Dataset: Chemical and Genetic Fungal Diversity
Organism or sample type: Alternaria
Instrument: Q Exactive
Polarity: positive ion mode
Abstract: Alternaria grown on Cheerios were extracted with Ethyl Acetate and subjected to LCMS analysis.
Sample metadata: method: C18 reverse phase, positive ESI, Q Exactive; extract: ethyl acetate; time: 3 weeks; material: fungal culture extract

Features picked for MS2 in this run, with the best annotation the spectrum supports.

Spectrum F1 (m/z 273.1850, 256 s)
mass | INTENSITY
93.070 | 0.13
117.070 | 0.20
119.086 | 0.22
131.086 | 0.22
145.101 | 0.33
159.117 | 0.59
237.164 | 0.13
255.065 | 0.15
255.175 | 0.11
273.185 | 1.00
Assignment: The ion is C18H25O2+.
Peak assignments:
  93.070 C7H9+
  117.070 C9H9+
  119.086 C9H11+
  131.086 C10H11+
  145.101 C11H13+
  159.117 C12H15+
  237.164 C18H21+ (2 H2O lost)
  255.175 C18H23O+ (H2O lost)
  273.185 C18H25O2+ precursor

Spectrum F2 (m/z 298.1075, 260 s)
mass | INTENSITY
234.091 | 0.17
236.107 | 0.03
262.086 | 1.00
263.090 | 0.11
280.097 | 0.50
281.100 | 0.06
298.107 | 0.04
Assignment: C17H16NO4+; most likely C17H15NO4 as [M+H]+. No structure assigned.
Peak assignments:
  234.091 C16H12NO+ (CH2O2 + H2O lost)
  262.086 C17H12NO2+ (2 H2O lost)
  280.097 C17H14NO3+ (H2O lost)
  298.107 C17H16NO4+ precursor

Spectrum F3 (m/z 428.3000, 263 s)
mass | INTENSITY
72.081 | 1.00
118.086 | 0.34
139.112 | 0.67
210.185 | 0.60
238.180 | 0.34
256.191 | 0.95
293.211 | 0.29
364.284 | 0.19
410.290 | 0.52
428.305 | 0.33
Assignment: C23H42NO6+; most likely C23H41NO6 as [M+H]+. No structure assigned. Class: Carboxylic acids and derivatives.
Peak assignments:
  72.081 C4H10N+
  118.086 C5H12NO2+
  139.112 C9H15O+
  210.185 C13H24NO+
  238.180 C14H24NO2+
  256.191 C14H26NO3+
  293.211 C18H29O3+
  364.284 C22H38NO3+ (CH2O2 + H2O lost)
  410.290 C23H40NO5+ (H2O lost)
  428.305 C23H42NO6+ precursor

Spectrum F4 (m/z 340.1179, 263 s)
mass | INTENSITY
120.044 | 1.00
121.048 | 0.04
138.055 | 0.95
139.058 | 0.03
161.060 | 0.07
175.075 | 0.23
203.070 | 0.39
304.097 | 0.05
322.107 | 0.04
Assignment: C19H18NO5+; most likely C19H17NO5 as [M+H]+. No structure assigned.
Peak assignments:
  120.044 C7H6NO+
  138.055 C7H8NO2+
  161.060 C10H9O2+
  175.075 C11H11O2+
  203.070 C12H11O3+
  304.097 C19H14NO3+ (2 H2O lost)
  322.107 C19H16NO4+ (H2O lost)

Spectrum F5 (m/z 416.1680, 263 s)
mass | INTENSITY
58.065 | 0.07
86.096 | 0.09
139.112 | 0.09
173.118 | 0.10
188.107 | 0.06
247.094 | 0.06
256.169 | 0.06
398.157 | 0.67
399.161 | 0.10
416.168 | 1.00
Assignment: Best ion formula, uncertain: C20H27NNaO7+.
Peak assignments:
  58.065 C3H8N+
  86.096 C5H12N+
  139.112 C9H15O+
  173.118 C9H17O3+
  188.107 C12H14NO+
  247.094 C12H16NaO4+
  256.169 C17H22NO+
  398.157 C20H25NNaO6+ (H2O lost)
  416.168 C20H27NNaO7+ precursor
